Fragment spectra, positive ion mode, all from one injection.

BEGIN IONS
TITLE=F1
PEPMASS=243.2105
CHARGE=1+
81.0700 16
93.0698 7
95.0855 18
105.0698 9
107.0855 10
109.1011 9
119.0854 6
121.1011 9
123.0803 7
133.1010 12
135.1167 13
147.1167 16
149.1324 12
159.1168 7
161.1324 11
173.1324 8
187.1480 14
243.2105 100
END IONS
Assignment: The ion is C18H27+. Confidence 1.00. Retention time: 5.7 min.
Assigned peaks: 81.0700 C6H9+; 93.0698 C7H9+; 95.0855 C7H11+; 105.0698 C8H9+; 107.0855 C8H11+; 109.1011 C8H13+; 119.0854 C9H11+; 133.1010 C10H13+; 135.1167 C10H15+; 147.1167 C11H15+; 149.1324 C11H17+; 159.1168 C12H15+; 161.1324 C12H17+; 173.1324 C13H17+; 187.1480 C14H19+; 243.2105 precursor

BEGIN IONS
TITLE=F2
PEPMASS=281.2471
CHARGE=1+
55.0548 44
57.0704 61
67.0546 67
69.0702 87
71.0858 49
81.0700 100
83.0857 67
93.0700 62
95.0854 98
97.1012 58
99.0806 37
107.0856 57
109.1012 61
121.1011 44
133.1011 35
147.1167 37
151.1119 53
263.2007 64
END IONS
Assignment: Tentative: FA 18:2 (C18H32O2, [M+H]+). The isomer Chaulmoogric Acid fits about as well. Retention time: 5.7 min.
Assigned peaks: 55.0548 C4H7+; 57.0704 C4H9+; 67.0546 C5H7+; 69.0702 C5H9+; 71.0858 C5H11+; 81.0700 C6H9+; 83.0857 C6H11+; 93.0700 C7H9+; 95.0854 C7H11+; 97.1012 C7H13+; 99.0806 C6H11O+; 107.0856 C8H11+; 109.1012 C8H13+; 133.1011 C10H13+; 147.1167 C11H15+

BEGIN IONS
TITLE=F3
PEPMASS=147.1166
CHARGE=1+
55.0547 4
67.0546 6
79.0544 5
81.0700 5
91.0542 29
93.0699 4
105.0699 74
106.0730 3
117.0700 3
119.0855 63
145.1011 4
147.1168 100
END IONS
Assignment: The ion is C11H15+. Confidence 1.00. Co-elutes with F1, which gives this ion as a fragment: possibly formed in the source. Retention time: 5.7 min.
Assigned peaks: 55.0547 C4H7+; 67.0546 C5H7+; 79.0544 C6H7+; 81.0700 C6H9+; 91.0542 C7H7+; 93.0699 C7H9+; 105.0699 C8H9+; 117.0700 C9H9+; 119.0855 C9H11+; 147.1168 precursor

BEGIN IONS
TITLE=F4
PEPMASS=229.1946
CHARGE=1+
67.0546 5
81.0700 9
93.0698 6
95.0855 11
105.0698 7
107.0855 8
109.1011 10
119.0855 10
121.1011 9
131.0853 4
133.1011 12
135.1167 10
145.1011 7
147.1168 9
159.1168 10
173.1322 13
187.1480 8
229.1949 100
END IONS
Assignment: The ion is C17H25+. Confidence 0.99. Retention time: 5.7 min.
Assigned peaks: 67.0546 C5H7+; 81.0700 C6H9+; 93.0698 C7H9+; 95.0855 C7H11+; 105.0698 C8H9+; 107.0855 C8H11+; 109.1011 C8H13+; 119.0855 C9H11+; 131.0853 C10H11+; 133.1011 C10H13+; 135.1167 C10H15+; 145.1011 C11H13+; 147.1168 C11H15+; 159.1168 C12H15+; 173.1322 C13H17+; 187.1480 C14H19+; 229.1949 precursor

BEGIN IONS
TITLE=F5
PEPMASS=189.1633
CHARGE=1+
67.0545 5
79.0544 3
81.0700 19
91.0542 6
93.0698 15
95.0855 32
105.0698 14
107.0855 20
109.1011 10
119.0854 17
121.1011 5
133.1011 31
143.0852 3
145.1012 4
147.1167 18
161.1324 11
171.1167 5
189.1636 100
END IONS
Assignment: The ion is C14H21+. Confidence 1.00. Retention time: 5.7 min.
Assigned peaks: 67.0545 C5H7+; 79.0544 C6H7+; 81.0700 C6H9+; 91.0542 C7H7+; 93.0698 C7H9+; 95.0855 C7H11+; 105.0698 C8H9+; 107.0855 C8H11+; 109.1011 C8H13+; 119.0854 C9H11+; 133.1011 C10H13+; 145.1012 C11H13+; 147.1167 C11H15+; 161.1324 C12H17+; 189.1636 precursor

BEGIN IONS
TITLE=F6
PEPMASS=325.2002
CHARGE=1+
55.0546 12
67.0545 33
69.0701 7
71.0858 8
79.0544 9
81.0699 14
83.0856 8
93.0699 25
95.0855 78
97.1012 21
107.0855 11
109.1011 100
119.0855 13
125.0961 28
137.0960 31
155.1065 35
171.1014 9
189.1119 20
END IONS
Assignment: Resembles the [M+H-H2O]+ spectrum of FA 18:3;O2 (m/z 293.2111); the precursor differs by +O2. That gives C18H29O5+. The link is tentative. Retention time: 5.8 min.
Assigned peaks: 55.0546 C4H7+; 67.0545 C5H7+; 69.0701 C5H9+; 79.0544 C6H7+; 81.0699 C6H9+; 83.0856 C6H11+; 93.0699 C7H9+; 95.0855 C7H11+; 97.1012 C7H13+; 107.0855 C8H11+; 109.1011 C8H13+; 119.0855 C9H11+; 125.0961 C8H13O+; 137.0960 C9H13O+; 155.1065 C9H15O2+

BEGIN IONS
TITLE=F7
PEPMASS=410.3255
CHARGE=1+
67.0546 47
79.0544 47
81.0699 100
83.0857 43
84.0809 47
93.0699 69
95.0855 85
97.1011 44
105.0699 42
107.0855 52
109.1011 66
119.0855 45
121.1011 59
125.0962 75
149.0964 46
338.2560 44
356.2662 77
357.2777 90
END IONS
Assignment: The ion is C24H44NO4+. Confidence 0.99. Retention time: 5.8 min.
Assigned peaks: 67.0546 C5H7+; 79.0544 C6H7+; 81.0699 C6H9+; 83.0857 C6H11+; 93.0699 C7H9+; 95.0855 C7H11+; 97.1011 C7H13+; 105.0699 C8H9+; 107.0855 C8H11+; 109.1011 C8H13+; 119.0855 C9H11+; 125.0962 C8H13O+; 149.0964 C10H13O+; 357.2777 C24H37O2+

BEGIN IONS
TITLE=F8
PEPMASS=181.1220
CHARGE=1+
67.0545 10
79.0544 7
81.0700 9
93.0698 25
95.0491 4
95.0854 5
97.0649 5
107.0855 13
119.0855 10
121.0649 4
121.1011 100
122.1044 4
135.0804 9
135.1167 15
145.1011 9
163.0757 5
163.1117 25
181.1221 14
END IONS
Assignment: The ion is C11H17O2+. Confidence 1.00. Retention time: 5.8 min.
Assigned peaks: 67.0545 C5H7+; 79.0544 C6H7+; 81.0700 C6H9+; 93.0698 C7H9+; 95.0491 C6H7O+; 95.0854 C7H11+; 97.0649 C6H9O+; 107.0855 C8H11+; 119.0855 C9H11+; 121.0649 C8H9O+; 135.0804 C9H11O+; 135.1167 C10H15+; 145.1011 C11H13+; 163.1117 C11H15O+; 181.1221 precursor

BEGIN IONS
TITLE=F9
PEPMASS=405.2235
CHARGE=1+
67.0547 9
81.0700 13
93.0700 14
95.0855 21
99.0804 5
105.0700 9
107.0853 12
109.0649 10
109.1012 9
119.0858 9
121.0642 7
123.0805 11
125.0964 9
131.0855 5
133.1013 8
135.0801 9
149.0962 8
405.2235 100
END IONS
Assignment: Level 3: related to the [M+Na]+ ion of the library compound, CC(=O)OC1C(O)C(C)(O)C(C=CC(=O)O)C2(C)CCCC(C)(C)C12, with +C2H4 (+28.0313 Da). Ion C21H34NaO6+, neutral C21H34O6. The formula is firmer than the structure. Retention time: 5.8 min.
Assigned peaks: 67.0547 C5H7+; 81.0700 C6H9+; 93.0700 C7H9+; 95.0855 C7H11+; 99.0804 C6H11O+; 105.0700 C8H9+; 107.0853 C8H11+; 109.0649 C7H9O+; 109.1012 C8H13+; 119.0858 C9H11+; 121.0642 C8H9O+; 123.0805 C8H11O+; 125.0964 C8H13O+; 131.0855 C10H11+; 133.1013 C10H13+; 135.0801 C9H11O+; 149.0962 C10H13O+; 405.2235 precursor

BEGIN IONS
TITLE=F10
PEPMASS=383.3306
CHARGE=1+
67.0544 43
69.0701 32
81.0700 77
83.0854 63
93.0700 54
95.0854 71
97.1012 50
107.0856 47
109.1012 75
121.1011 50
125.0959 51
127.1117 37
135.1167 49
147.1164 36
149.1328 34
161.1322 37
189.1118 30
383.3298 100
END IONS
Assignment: The ion is C27H43O+. Likely class: Steroids and steroid derivatives. Confidence 1.00. Retention time: 5.8 min.
Assigned peaks: 67.0544 C5H7+; 69.0701 C5H9+; 81.0700 C6H9+; 83.0854 C6H11+; 93.0700 C7H9+; 95.0854 C7H11+; 97.1012 C7H13+; 107.0856 C8H11+; 109.1012 C8H13+; 125.0959 C8H13O+; 127.1117 C8H15O+; 135.1167 C10H15+; 147.1164 C11H15+; 149.1328 C11H17+; 161.1322 C12H17+; 383.3298 precursor

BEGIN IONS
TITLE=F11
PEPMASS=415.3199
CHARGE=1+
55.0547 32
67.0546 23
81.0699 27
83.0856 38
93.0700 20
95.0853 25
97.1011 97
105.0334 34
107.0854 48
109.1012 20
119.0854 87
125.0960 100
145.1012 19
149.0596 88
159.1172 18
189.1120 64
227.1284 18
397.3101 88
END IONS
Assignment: The ion is C27H43O3+. Confidence 1.00. Retention time: 5.8 min.
Assigned peaks: 55.0547 C4H7+; 67.0546 C5H7+; 81.0699 C6H9+; 83.0856 C6H11+; 93.0700 C7H9+; 95.0853 C7H11+; 97.1011 C7H13+; 105.0334 C7H5O+; 107.0854 C8H11+; 109.1012 C8H13+; 119.0854 C9H11+; 125.0960 C8H13O+; 145.1012 C11H13+; 149.0596 C9H9O2+; 159.1172 C12H15+; 397.3101 C27H41O2+

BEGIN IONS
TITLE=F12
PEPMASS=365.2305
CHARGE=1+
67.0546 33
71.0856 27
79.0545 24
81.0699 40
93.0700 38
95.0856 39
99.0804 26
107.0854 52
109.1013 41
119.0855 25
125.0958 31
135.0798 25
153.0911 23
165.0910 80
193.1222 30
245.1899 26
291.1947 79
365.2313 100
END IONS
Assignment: The ion is C21H33O5+. Confidence 0.98. Retention time: 5.8 min.
Assigned peaks: 67.0546 C5H7+; 71.0856 C5H11+; 79.0545 C6H7+; 81.0699 C6H9+; 93.0700 C7H9+; 95.0856 C7H11+; 99.0804 C6H11O+; 107.0854 C8H11+; 109.1013 C8H13+; 119.0855 C9H11+; 125.0958 C8H13O+; 135.0798 C9H11O+; 153.0911 C9H13O2+; 165.0910 C10H13O2+; 193.1222 C12H17O2+; 245.1899 C17H25O+; 291.1947 C18H27O3+; 365.2313 precursor

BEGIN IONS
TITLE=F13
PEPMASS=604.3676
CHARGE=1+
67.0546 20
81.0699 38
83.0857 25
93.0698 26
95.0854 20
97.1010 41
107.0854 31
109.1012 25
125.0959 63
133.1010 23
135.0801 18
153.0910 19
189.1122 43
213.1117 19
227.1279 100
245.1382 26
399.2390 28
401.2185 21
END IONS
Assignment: C30H54NO11+; most likely C30H50O11 as [M+NH4]+. No structure assigned. Likely class: Glycerolipids. Confidence 0.96. Retention time: 5.8 min.
Assigned peaks: 67.0546 C5H7+; 81.0699 C6H9+; 83.0857 C6H11+; 93.0698 C7H9+; 95.0854 C7H11+; 97.1010 C7H13+; 107.0854 C8H11+; 109.1012 C8H13+; 125.0959 C8H13O+; 133.1010 C10H13+; 135.0801 C9H11O+; 153.0910 C9H13O2+; 189.1122 C9H17O4+; 213.1117 C11H17O4+; 227.1279 C12H19O4+; 245.1382 C12H21O5+; 399.2390 C21H35O7+

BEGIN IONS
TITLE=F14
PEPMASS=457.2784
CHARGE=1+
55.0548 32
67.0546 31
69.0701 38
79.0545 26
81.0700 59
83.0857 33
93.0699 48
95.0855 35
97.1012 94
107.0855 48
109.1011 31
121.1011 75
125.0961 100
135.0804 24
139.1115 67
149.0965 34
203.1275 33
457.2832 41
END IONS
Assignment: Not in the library, but it fragments like Sterebin A (CC(=O)C=CC1C(C)(O)C(O)C(O)C2C(C)(C)CCCC21C) offset by +146.0579 = +C6H10O4. That gives C24H40O8 ([M+H]+). The link is tentative. Retention time: 5.8 min.
Assigned peaks: 55.0548 C4H7+; 67.0546 C5H7+; 69.0701 C5H9+; 79.0545 C6H7+; 81.0700 C6H9+; 83.0857 C6H11+; 93.0699 C7H9+; 95.0855 C7H11+; 97.1012 C7H13+; 107.0855 C8H11+; 109.1011 C8H13+; 125.0961 C8H13O+; 135.0804 C9H11O+; 149.0965 C10H13O+; 203.1275 C10H19O4+; 457.2832 precursor

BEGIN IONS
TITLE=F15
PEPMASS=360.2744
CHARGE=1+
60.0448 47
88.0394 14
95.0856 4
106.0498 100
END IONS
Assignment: C19H38NO5+; most likely C19H37NO5 as [M+H]+. No structure assigned. Confidence 0.97. Retention time: 5.9 min.
Assigned peaks: 60.0448 C2H6NO+; 88.0394 C3H6NO2+; 95.0856 C7H11+; 106.0498 C3H8NO3+
Possible structures for C19H37NO5 [M+H]+ (probability): 0.10 O=C(CCCCCCCCCCCCCCCO)NC(CO)C(=O)O (in silico); 0.04 3-hydroxyhexadecanoyl serine, CCCCCCCCCCCCCC(O)CC(=O)NC(CO)C(=O)O (in silico); 0.86 not listed

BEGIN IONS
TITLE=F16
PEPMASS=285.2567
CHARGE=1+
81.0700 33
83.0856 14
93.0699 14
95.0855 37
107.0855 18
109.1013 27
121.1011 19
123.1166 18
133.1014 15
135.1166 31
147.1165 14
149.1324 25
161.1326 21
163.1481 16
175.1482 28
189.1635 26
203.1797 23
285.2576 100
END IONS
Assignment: The ion is C21H33+. Confidence 1.00. Retention time: 5.9 min.
Assigned peaks: 81.0700 C6H9+; 83.0856 C6H11+; 93.0699 C7H9+; 95.0855 C7H11+; 107.0855 C8H11+; 109.1013 C8H13+; 123.1166 C9H15+; 133.1014 C10H13+; 135.1166 C10H15+; 147.1165 C11H15+; 149.1324 C11H17+; 161.1326 C12H17+; 163.1481 C12H19+; 175.1482 C13H19+; 189.1635 C14H21+; 203.1797 C15H23+; 285.2576 precursor
Possible structures (probability): 0.45 pregnanediol, CC(O)C1CCC2C3CCC4CC(O)CCC4(C)C3CCC12C as [M+H-2H2O]+; 0.04 5alpha-pregnene-3beta-ol, C=CC1CCC2C3CCC4CC(O)CCC4(C)C3CCC12C as [M+H-H2O]+; 0.51 not listed

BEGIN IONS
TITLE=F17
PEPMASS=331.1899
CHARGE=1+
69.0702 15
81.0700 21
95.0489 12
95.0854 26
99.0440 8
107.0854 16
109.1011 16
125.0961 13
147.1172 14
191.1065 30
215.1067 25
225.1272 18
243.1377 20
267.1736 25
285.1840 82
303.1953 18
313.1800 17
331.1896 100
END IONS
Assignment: C20H27O4+; most likely C20H26O4 as [M+H]+. No structure assigned. Confidence 0.85. Retention time: 5.9 min.
Assigned peaks: 69.0702 C5H9+; 81.0700 C6H9+; 95.0489 C6H7O+; 95.0854 C7H11+; 99.0440 C5H7O2+; 107.0854 C8H11+; 109.1011 C8H13+; 125.0961 C8H13O+; 147.1172 C11H15+; 191.1065 C12H15O2+; 215.1067 C14H15O2+; 225.1272 C16H17O+; 243.1377 C16H19O2+; 267.1736 C19H23O+; 285.1840 C19H25O2+; 303.1953 C19H27O3+; 313.1800 C20H25O3+; 331.1896 precursor
Possible structures for C20H26O4 [M+H]+ (probability): 0.46 Carnosol, CC(C)c1cc2c(c(O)c1O)C13CCCC(C)(C)C1CC2OC3=O; 0.05 CC(C)c1cc2c(c(O)c1O)C1C3CCC(C)(C)C1CC2OC3=O; 0.49 not listed

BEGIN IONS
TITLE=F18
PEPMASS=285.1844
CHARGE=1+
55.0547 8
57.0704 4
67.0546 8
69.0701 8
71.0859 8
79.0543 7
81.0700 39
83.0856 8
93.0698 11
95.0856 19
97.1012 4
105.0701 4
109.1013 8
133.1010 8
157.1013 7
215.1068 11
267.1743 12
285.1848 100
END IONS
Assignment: The ion is C19H25O2+. Confidence 0.99. Retention time: 5.9 min.
Assigned peaks: 55.0547 C4H7+; 57.0704 C4H9+; 67.0546 C5H7+; 69.0701 C5H9+; 71.0859 C5H11+; 79.0543 C6H7+; 81.0700 C6H9+; 83.0856 C6H11+; 93.0698 C7H9+; 95.0856 C7H11+; 97.1012 C7H13+; 105.0701 C8H9+; 109.1013 C8H13+; 133.1010 C10H13+; 157.1013 C12H13+; 215.1068 C14H15O2+; 267.1743 C19H23O+; 285.1848 precursor

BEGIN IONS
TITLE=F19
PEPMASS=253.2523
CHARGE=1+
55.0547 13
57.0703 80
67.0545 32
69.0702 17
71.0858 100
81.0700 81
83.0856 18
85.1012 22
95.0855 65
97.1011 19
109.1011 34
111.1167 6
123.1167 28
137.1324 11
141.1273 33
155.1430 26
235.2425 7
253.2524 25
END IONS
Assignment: The ion is C17H33O+. Confidence 1.00. Retention time: 5.9 min.
Assigned peaks: 55.0547 C4H7+; 57.0703 C4H9+; 67.0545 C5H7+; 69.0702 C5H9+; 71.0858 C5H11+; 81.0700 C6H9+; 83.0856 C6H11+; 85.1012 C6H13+; 95.0855 C7H11+; 97.1011 C7H13+; 109.1011 C8H13+; 111.1167 C8H15+; 123.1167 C9H15+; 137.1324 C10H17+; 141.1273 C9H17O+; 155.1430 C10H19O+; 235.2425 C17H31+; 253.2524 precursor

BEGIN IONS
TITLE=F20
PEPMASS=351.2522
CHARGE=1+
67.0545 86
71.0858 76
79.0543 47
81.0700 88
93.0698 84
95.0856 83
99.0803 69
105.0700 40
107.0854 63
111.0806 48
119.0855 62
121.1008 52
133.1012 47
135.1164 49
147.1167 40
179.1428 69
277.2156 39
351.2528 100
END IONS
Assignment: The ion is C21H35O4+. Confidence 1.00. Retention time: 6.0 min.
Assigned peaks: 67.0545 C5H7+; 71.0858 C5H11+; 79.0543 C6H7+; 81.0700 C6H9+; 93.0698 C7H9+; 95.0856 C7H11+; 99.0803 C6H11O+; 105.0700 C8H9+; 107.0854 C8H11+; 111.0806 C7H11O+; 119.0855 C9H11+; 133.1012 C10H13+; 135.1164 C10H15+; 147.1167 C11H15+; 179.1428 C12H19O+; 277.2156 C18H29O2+; 351.2528 precursor

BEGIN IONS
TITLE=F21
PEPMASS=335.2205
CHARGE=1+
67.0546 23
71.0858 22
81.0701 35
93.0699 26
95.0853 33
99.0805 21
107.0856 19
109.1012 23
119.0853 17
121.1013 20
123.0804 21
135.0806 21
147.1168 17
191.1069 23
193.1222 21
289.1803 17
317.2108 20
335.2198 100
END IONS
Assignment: C20H31O4+; most likely C20H30O4 as [M+H]+. No structure assigned. Confidence 0.80. Retention time: 6.0 min.
Assigned peaks: 67.0546 C5H7+; 71.0858 C5H11+; 81.0701 C6H9+; 93.0699 C7H9+; 95.0853 C7H11+; 99.0805 C6H11O+; 107.0856 C8H11+; 109.1012 C8H13+; 119.0853 C9H11+; 123.0804 C8H11O+; 135.0806 C9H11O+; 147.1168 C11H15+; 191.1069 C12H15O2+; 193.1222 C12H17O2+; 289.1803 C18H25O3+; 317.2108 C20H29O3+; 335.2198 precursor

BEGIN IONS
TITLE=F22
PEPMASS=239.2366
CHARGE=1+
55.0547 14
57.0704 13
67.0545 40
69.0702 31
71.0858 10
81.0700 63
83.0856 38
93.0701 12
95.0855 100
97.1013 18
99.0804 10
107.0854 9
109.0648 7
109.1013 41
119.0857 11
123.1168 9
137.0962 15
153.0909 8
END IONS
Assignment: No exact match. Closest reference: FA 18:2 ([M+H]+ 281.2475), shifted by -42.0106 (-C2H2O). Likely C16H30O, observed as [M+H]+. The scaffold is a hypothesis. Retention time: 6.0 min.
Assigned peaks: 55.0547 C4H7+; 57.0704 C4H9+; 67.0545 C5H7+; 69.0702 C5H9+; 71.0858 C5H11+; 81.0700 C6H9+; 83.0856 C6H11+; 93.0701 C7H9+; 95.0855 C7H11+; 97.1013 C7H13+; 99.0804 C6H11O+; 107.0854 C8H11+; 109.1013 C8H13+; 123.1168 C9H15+

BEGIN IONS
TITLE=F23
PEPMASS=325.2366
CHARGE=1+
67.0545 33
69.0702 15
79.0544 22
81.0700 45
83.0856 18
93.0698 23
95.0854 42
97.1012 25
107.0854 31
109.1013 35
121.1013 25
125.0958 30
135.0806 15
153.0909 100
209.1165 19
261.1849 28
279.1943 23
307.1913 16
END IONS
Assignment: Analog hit: FA 18:2;O | [M+H]+ | delta +27.9949 | +CO. Likely C19H32O4, observed as [M+H]+. The link is tentative. Retention time: 6.0 min.
Assigned peaks: 67.0545 C5H7+; 69.0702 C5H9+; 79.0544 C6H7+; 81.0700 C6H9+; 83.0856 C6H11+; 93.0698 C7H9+; 95.0854 C7H11+; 97.1012 C7H13+; 107.0854 C8H11+; 109.1013 C8H13+; 125.0958 C8H13O+; 135.0806 C9H11O+; 153.0909 C9H13O2+

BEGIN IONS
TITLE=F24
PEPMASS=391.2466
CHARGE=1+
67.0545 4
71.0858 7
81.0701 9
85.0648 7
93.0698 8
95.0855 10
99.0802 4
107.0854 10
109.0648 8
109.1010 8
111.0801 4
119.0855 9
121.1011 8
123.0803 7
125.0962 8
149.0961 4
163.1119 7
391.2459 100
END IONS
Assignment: Tentative composition C23H35O5+. Confidence 0.86. Retention time: 6.0 min.
Assigned peaks: 67.0545 C5H7+; 71.0858 C5H11+; 81.0701 C6H9+; 85.0648 C5H9O+; 93.0698 C7H9+; 95.0855 C7H11+; 99.0802 C6H11O+; 107.0854 C8H11+; 109.0648 C7H9O+; 109.1010 C8H13+; 111.0801 C7H11O+; 119.0855 C9H11+; 123.0803 C8H11O+; 125.0962 C8H13O+; 149.0961 C10H13O+; 163.1119 C11H15O+; 391.2459 precursor

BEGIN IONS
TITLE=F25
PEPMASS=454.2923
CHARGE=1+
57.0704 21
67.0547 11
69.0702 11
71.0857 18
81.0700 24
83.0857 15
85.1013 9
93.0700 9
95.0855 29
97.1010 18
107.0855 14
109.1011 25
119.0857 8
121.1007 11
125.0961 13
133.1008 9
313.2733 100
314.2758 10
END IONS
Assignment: LPE 16:0, C21H44NO7P, [M+H]+; lysophosphatidylethanolamine by its class-specific fragments. Branching and the place of the chain on the backbone are not determined. Retention time: 6.0 min.
Assigned peaks: 57.0704 C4H9+; 67.0547 C5H7+; 69.0702 C5H9+; 71.0857 C5H11+; 81.0700 C6H9+; 83.0857 C6H11+; 85.1013 C6H13+; 93.0700 C7H9+; 95.0855 C7H11+; 97.1010 C7H13+; 107.0855 C8H11+; 109.1011 C8H13+; 119.0857 C9H11+; 125.0961 C8H13O+; 133.1008 C10H13+; 313.2733 C19H37O3+

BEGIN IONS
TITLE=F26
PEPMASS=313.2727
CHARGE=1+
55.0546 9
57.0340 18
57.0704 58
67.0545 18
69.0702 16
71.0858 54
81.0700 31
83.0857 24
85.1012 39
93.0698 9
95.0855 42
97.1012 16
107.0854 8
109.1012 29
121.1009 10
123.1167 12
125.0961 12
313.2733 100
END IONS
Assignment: The ion is C19H37O3+. Possibly formed in the source. Confidence 1.00. Retention time: 6.0 min.
Assigned peaks: 55.0546 C4H7+; 57.0340 C3H5O+; 57.0704 C4H9+; 67.0545 C5H7+; 69.0702 C5H9+; 71.0858 C5H11+; 81.0700 C6H9+; 83.0857 C6H11+; 85.1012 C6H13+; 93.0698 C7H9+; 95.0855 C7H11+; 97.1012 C7H13+; 107.0854 C8H11+; 109.1012 C8H13+; 123.1167 C9H15+; 125.0961 C8H13O+; 313.2733 precursor

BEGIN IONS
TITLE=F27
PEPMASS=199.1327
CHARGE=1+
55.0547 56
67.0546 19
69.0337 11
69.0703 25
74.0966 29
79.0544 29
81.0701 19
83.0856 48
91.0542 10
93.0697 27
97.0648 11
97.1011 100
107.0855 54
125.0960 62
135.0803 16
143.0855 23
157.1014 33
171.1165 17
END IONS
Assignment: The ion is C11H19O3+. Confidence 1.00. Retention time: 6.0 min.
Assigned peaks: 55.0547 C4H7+; 67.0546 C5H7+; 69.0337 C4H5O+; 69.0703 C5H9+; 79.0544 C6H7+; 81.0701 C6H9+; 83.0856 C6H11+; 91.0542 C7H7+; 93.0697 C7H9+; 97.0648 C6H9O+; 97.1011 C7H13+; 107.0855 C8H11+; 125.0960 C8H13O+; 135.0803 C9H11O+
Possible structures for C11H20O4 [M+H-H2O]+ (probability): 0.28 azelaic acid monoethyl ester, CCOC(=O)CCCCCCCC(=O)O; 0.72 not listed

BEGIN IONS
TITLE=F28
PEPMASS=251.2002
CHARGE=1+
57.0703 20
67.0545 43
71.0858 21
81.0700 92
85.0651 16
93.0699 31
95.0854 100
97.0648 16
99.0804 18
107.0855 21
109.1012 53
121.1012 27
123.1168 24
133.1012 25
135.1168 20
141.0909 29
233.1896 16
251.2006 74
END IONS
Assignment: The ion is C16H27O2+. Confidence 1.00. Retention time: 6.1 min.
Assigned peaks: 57.0703 C4H9+; 67.0545 C5H7+; 71.0858 C5H11+; 81.0700 C6H9+; 85.0651 C5H9O+; 93.0699 C7H9+; 95.0854 C7H11+; 97.0648 C6H9O+; 99.0804 C6H11O+; 107.0855 C8H11+; 109.1012 C8H13+; 123.1168 C9H15+; 133.1012 C10H13+; 135.1168 C10H15+; 141.0909 C8H13O2+; 233.1896 C16H25O+; 251.2006 precursor

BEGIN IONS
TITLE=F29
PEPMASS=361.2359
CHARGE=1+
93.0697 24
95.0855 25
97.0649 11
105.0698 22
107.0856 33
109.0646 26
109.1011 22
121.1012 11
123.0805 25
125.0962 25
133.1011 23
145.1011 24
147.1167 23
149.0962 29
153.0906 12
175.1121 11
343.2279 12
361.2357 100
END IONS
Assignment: The ion is C22H33O4+. Confidence 0.97. Retention time: 6.1 min.
Assigned peaks: 93.0697 C7H9+; 95.0855 C7H11+; 97.0649 C6H9O+; 105.0698 C8H9+; 107.0856 C8H11+; 109.0646 C7H9O+; 109.1011 C8H13+; 123.0805 C8H11O+; 125.0962 C8H13O+; 133.1011 C10H13+; 145.1011 C11H13+; 147.1167 C11H15+; 149.0962 C10H13O+; 153.0906 C9H13O2+; 175.1121 C12H15O+; 343.2279 C22H31O3+; 361.2357 precursor

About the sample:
Species: Homo sapiens
MS platform: Q Exactive
Run details: treatment: sleep restriction/sleep loss; time: visit 2; extract: ethanol-water (9:1); material: stool; method: C18 reverse phase, positive mode, Q Exactive
Dataset: ONR Primary - Stool
Repository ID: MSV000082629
